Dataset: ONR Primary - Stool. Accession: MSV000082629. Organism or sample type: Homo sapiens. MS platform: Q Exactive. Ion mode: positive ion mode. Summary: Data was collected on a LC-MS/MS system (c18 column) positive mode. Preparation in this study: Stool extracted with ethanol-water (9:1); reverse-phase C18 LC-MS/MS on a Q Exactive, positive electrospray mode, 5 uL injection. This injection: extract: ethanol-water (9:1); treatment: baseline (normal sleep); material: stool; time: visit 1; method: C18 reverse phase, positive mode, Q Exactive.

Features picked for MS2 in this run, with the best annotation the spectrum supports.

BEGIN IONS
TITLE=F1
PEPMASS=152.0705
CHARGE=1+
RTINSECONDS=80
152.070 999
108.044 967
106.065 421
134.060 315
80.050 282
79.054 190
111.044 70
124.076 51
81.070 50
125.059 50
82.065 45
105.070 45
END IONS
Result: Level 3: related to the [M+H-H2O]+ ion of 3-amino-4-hydroxybenzoic acid, Nc1cc(C(=O)O)ccc1O, with +CH4 (+16.0313 Da). Ion formula C8H10NO2+. The scaffold is a hypothesis.
Peaks: 152.070 precursor | 134.060 C8H8NO+ | 124.076 C7H10NO+ | 111.044 C6H7O2+ | 108.044 C6H6NO+ | 106.065 C7H8N+ | 81.070 C6H9+ | 80.050 C5H6N+ | 79.054 C6H7+

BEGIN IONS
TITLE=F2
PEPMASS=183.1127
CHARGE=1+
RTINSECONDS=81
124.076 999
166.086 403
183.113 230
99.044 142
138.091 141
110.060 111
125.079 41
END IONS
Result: C9H15N2O2+; most likely C9H14N2O2 as [M+H]+. No structure assigned. Estimated probability 0.80.
Peaks: 183.113 precursor | 166.086 C9H12NO2+ | 138.091 C8H12NO+ | 124.076 C7H10NO+ | 110.060 C6H8NO+ | 99.044 C5H7O2+

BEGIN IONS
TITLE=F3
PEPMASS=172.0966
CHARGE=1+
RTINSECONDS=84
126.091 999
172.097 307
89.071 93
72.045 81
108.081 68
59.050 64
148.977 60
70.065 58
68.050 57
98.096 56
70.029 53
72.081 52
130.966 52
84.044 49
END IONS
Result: Composition C8H14NO3+; not identified further. Estimated probability 1.00.
Peaks: 172.097 precursor | 126.091 C7H12NO+ | 108.081 C7H10N+ | 98.096 C6H12N+ | 84.044 C4H6NO+ | 72.081 C4H10N+ | 72.045 C3H6NO+ | 70.065 C4H8N+ | 70.029 C3H4NO+ | 68.050 C4H6N+ | 59.050 C3H7O+

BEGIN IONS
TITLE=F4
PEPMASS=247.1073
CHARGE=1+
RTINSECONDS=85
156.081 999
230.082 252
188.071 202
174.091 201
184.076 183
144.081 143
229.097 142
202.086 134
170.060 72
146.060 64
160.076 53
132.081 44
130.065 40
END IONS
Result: C13H15N2O3+; most likely C13H14N2O3 as [M+H]+. No structure assigned. Estimated probability 0.93.
Chance of each structure for C13H14N2O3 [M+H]+: O=C(O)C1Cc2c([nH]c3ccccc23)C(CO)N1 0.43 | 2-amino-5-(1H-indol-3-yl)-4-oxopentanoic acid, NC(CC(=O)Cc1c[nH]c2ccccc12)C(=O)O 0.04 | not listed 0.53
Peaks: 230.082 C13H12NO3+ | 229.097 C13H13N2O2+ | 202.086 C12H12NO2+ | 188.071 C11H10NO2+ | 184.076 C12H10NO+ | 174.091 C11H12NO+ | 170.060 C11H8NO+ | 160.076 C10H10NO+ | 156.081 C11H10N+ | 146.060 C9H8NO+ | 144.081 C10H10N+ | 132.081 C9H10N+ | 130.065 C9H8N+

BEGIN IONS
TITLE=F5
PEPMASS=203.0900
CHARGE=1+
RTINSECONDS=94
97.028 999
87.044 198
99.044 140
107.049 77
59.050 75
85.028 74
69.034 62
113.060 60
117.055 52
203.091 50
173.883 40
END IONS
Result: Composition C9H15O5+; not identified further. Estimated probability 0.96.
Peaks: 203.091 precursor | 117.055 C5H9O3+ | 113.060 C6H9O2+ | 107.049 C7H7O+ | 99.044 C5H7O2+ | 97.028 C5H5O2+ | 87.044 C4H7O2+ | 85.028 C4H5O2+ | 69.034 C4H5O+ | 59.050 C3H7O+

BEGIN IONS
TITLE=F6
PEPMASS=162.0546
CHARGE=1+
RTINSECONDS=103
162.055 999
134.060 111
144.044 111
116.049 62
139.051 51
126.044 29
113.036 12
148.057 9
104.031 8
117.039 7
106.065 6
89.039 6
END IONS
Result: C9H8NO2+; most likely C9H7NO2 as [M+H]+. No structure assigned. Estimated probability 0.97.
Peaks: 162.055 precursor | 144.044 C9H6NO+ | 134.060 C8H8NO+ | 116.049 C8H6N+ | 106.065 C7H8N+ | 89.039 C7H5+

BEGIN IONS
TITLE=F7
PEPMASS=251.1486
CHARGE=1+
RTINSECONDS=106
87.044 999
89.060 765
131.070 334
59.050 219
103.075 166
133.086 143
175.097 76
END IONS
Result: C11H23O6+; most likely C11H22O6 as [M+H]+. No structure assigned. Estimated probability 0.98.
Chance of each structure for C11H22O6 [M+H]+: methyl 3-[2-[2-(2-methoxyethoxy)ethoxy]ethoxy]propanoate, COCCOCCOCCOCCC(=O)OC 0.15 | not listed 0.85
Peaks: 175.097 C8H15O4+ | 131.070 C6H11O3+ | 103.075 C5H11O2+ | 89.060 C4H9O2+ | 87.044 C4H7O2+ | 59.050 C3H7O+

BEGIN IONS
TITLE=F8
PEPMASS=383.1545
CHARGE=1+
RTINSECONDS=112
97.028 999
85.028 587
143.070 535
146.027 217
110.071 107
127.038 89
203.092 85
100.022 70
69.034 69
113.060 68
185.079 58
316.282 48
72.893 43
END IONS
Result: Composition C15H27O11+; not identified further. Estimated probability 0.99.
Peaks: 203.092 C9H15O5+ | 143.070 C7H11O3+ | 127.038 C6H7O3+ | 113.060 C6H9O2+ | 97.028 C5H5O2+ | 85.028 C4H5O2+ | 69.034 C4H5O+

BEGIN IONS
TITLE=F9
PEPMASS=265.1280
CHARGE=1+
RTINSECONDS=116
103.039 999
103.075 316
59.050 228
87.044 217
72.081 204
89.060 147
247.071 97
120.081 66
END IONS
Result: Composition C11H21O7+; not identified further. Estimated probability 0.97.
Chance of each structure for C11H20O7 [M+H]+: 1,3,6,9,12,15-hexaoxacycloheptadecan-4-one, O=C1COCCOCCOCCOCCOCO1 0.06 | 1,3,6,9,12,15-hexaoxacycloheptadecan-2-one, O=C1OCCOCCOCCOCCOCCO1 0.04 | not listed 0.90
Peaks: 103.075 C5H11O2+ | 103.039 C4H7O3+ | 89.060 C4H9O2+ | 87.044 C4H7O2+ | 59.050 C3H7O+

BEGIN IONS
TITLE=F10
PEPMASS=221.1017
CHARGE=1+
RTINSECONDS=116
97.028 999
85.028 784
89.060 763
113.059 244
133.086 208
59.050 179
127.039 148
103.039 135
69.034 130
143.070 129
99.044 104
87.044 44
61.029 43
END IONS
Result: Composition C9H17O6+; not identified further. Estimated probability 0.99.
Peaks: 143.070 C7H11O3+ | 127.039 C6H7O3+ | 113.059 C6H9O2+ | 103.039 C4H7O3+ | 99.044 C5H7O2+ | 97.028 C5H5O2+ | 89.060 C4H9O2+ | 87.044 C4H7O2+ | 85.028 C4H5O2+ | 69.034 C4H5O+ | 61.029 C2H5O2+ | 59.050 C3H7O+

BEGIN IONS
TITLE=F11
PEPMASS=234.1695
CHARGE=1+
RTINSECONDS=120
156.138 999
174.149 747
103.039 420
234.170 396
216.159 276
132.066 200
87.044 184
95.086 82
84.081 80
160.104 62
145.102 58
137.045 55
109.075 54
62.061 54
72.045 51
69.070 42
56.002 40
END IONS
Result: C11H24NO4+; most likely C11H23NO4 as [M+H]+. No structure assigned. Estimated probability 0.95.
Chance of each structure for C11H23NO4 [M+H]+: CCCCCC(O)C(CC(=O)O)NCCO (in silico) 0.10 | not listed 0.90
Peaks: 234.170 precursor | 216.159 C11H22NO3+ | 174.149 C9H20NO2+ | 156.138 C9H18NO+ | 145.102 C11H13+ | 132.066 C5H10NO3+ | 103.039 C4H7O3+ | 95.086 C7H11+ | 87.044 C4H7O2+ | 84.081 C5H10N+ | 72.045 C3H6NO+ | 69.070 C5H9+ | 62.061 C2H8NO+

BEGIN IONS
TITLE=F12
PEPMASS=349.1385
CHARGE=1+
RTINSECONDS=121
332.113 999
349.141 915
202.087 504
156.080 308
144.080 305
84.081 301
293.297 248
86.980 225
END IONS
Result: Ion formula probably C17H21N2O6+. Estimated probability 0.53.
Peaks: 349.141 precursor | 332.113 C17H18NO6+ | 202.087 C12H12NO2+ | 156.080 C11H10N+ | 144.080 C10H10N+ | 84.081 C5H10N+
